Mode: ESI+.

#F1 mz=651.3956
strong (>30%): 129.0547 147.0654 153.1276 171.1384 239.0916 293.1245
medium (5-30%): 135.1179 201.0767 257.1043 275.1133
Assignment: Ion C32H59O13+, likely [M+H]+ of C32H58O13; structure open. Class: Fatty Acyls. Confidence 0.99. RT 33.9 min.
Chance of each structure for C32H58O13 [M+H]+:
  Rha-Rha-C10-C10, CCCCCCCC(CC(=O)O)OC(=O)CC(CCCCCCC)OC1OC(C)C(O)C(O)C1OC1OC(C)C(O)C(O)C1O 0.49
  CCCCCCCC(CC(=O)O)OC(=O)CC(CCCCCCC)OC1OC(C)C(O)C(OC2OC(C)C(O)C(O)C2O)C1O 0.08
  something else 0.43
Peak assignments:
  293.1245 C12H21O8+
  275.1133 C12H19O7+
  239.0916 C12H15O5+
  201.0767 C9H13O5+
  171.1384 C10H19O2+
  153.1276 C10H17O+
  147.0654 C6H11O4+
  135.1179 C10H15+
  129.0547 C6H9O3+

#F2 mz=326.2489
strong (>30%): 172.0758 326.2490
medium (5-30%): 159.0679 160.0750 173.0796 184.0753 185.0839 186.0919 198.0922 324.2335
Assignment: Ion C22H32NO+, likely [M+H]+ of C22H31NO; structure open. Class: Quinolines and derivatives. Confidence 0.92. RT 34.9 min.
Chance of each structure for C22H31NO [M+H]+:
  2-[(E)-tridec-4-enyl]-1H-quinolin-4-one, CCCCCCCCC=CCCCc1cc(=O)c2ccccc2[nH]1 0.30
  something else 0.70
Peak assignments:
  326.2490 C22H32NO+ (precursor)
  198.0922 C13H12NO+ (C9H20 lost)
  186.0919 C12H12NO+ (C10H20 lost)
  185.0839 C12H11NO+•
  184.0753 C12H10NO+ (C10H22 lost)
  172.0758 C11H10NO+ (C11H22 lost)
  160.0750 C10H10NO+ (C12H22 lost)
  159.0679 C10H9NO+•

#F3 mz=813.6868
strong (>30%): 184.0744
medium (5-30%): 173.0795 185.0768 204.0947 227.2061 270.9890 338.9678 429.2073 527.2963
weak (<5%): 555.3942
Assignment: SM 42:2;O2, C47H93N2O6P, [M+H]+; sphingomyelin by its class-specific fragments. RT 51.8 min.
Peak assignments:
  184.0744 C5H15NO4P+

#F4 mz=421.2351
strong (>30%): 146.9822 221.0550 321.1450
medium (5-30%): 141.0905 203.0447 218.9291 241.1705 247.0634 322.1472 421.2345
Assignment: Ion C18H39NaO7P+, likely [M+Na]+ of C18H39O7P; structure open. Class: Organic phosphoric acids and derivatives. Confidence 0.97. RT 35.5 min.
Chance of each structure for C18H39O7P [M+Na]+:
  Tri(butoxyethyl)phosphate, CCCCOCCOP(=O)(OCCOCCCC)OCCOCCCC 0.17
  something else 0.83
Peak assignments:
  421.2345 C18H39NaO7P+ (precursor)
  321.1450 C12H27NaO6P+ (C6H12O lost)
  221.0550 C6H15NaO5P+
  203.0447 C6H13NaO4P+
  146.9822 C2H5NaO4P+
  141.0905 C8H13O2+

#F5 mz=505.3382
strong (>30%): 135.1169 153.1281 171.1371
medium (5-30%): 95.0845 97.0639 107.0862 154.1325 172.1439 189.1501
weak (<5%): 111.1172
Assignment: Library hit: Rha-C10-C10; C26H48O9; [M+H]+; CCCCCCCC(CC(=O)O)OC(=O)CC(CCCCCCC)OC1OC(C)C(O)C(O)C1O. Regioisomers cannot be ruled out by MS2. Compound class: Lipids and lipid-like molecules / Fatty Acyls. RT 37.2 min.
Peak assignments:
  153.1281 C10H17O+
  135.1169 C10H15+
  111.1172 C8H15+
  107.0862 C8H11+
  97.0639 C6H9O+

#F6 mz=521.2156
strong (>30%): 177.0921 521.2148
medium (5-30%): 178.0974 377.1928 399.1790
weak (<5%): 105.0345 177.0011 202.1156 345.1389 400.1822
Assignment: Ion C28H34NaO8+, likely [M+Na]+ of C28H34O8; structure open. Class: Benzene and substituted derivatives. Confidence 0.91. RT 38.0 min.
Chance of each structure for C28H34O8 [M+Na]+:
  CC(COC(=O)CCCCC(=O)OCC(C)COC(=O)c1ccccc1)COC(=O)c1ccccc1 (in silico) 0.14
  O=C(CCCCC(=O)OCCCCOC(=O)c1ccccc1)OCCCCOC(=O)c1ccccc1 (in silico) 0.03
  something else 0.83
Peak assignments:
  521.2148 C28H34NaO8+ (precursor)
  177.0921 C11H13O2+
  177.0011 C3H6NaO7+
  105.0345 C7H5O+

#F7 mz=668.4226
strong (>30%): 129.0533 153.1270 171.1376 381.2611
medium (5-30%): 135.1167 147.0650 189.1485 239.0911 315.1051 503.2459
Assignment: Ion C32H62NO13+, likely [M+NH4]+ of C32H58O13; structure open. Confidence 0.92. RT 34.0 min.
Chance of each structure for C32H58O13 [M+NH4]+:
  Rha-Rha-C10-C10, CCCCCCCC(CC(=O)O)OC(=O)CC(CCCCCCC)OC1OC(C)C(O)C(O)C1OC1OC(C)C(O)C(O)C1O 0.47
  CCCCCCCC(CC(=O)O)OC(=O)CC(CCCCCCC)OC1OC(C)C(O)C(OC2OC(C)C(O)C(O)C2O)C1O 0.12
  something else 0.41
Peak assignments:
  239.0911 C12H15O5+
  189.1485 C10H21O3+
  171.1376 C10H19O2+
  153.1270 C10H17O+
  147.0650 C6H11O4+
  135.1167 C10H15+

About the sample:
Species: Pseudomonas aeruginosa
Mass spectrometer: maXis
Preparation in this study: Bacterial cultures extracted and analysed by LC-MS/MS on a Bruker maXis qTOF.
Strain: PAO1 phzF2 transposon mutant
Genotype: phzF2 transposon insertion mutant
Dataset: Paeruginosa PAO1 - PhzF2 metabolomics
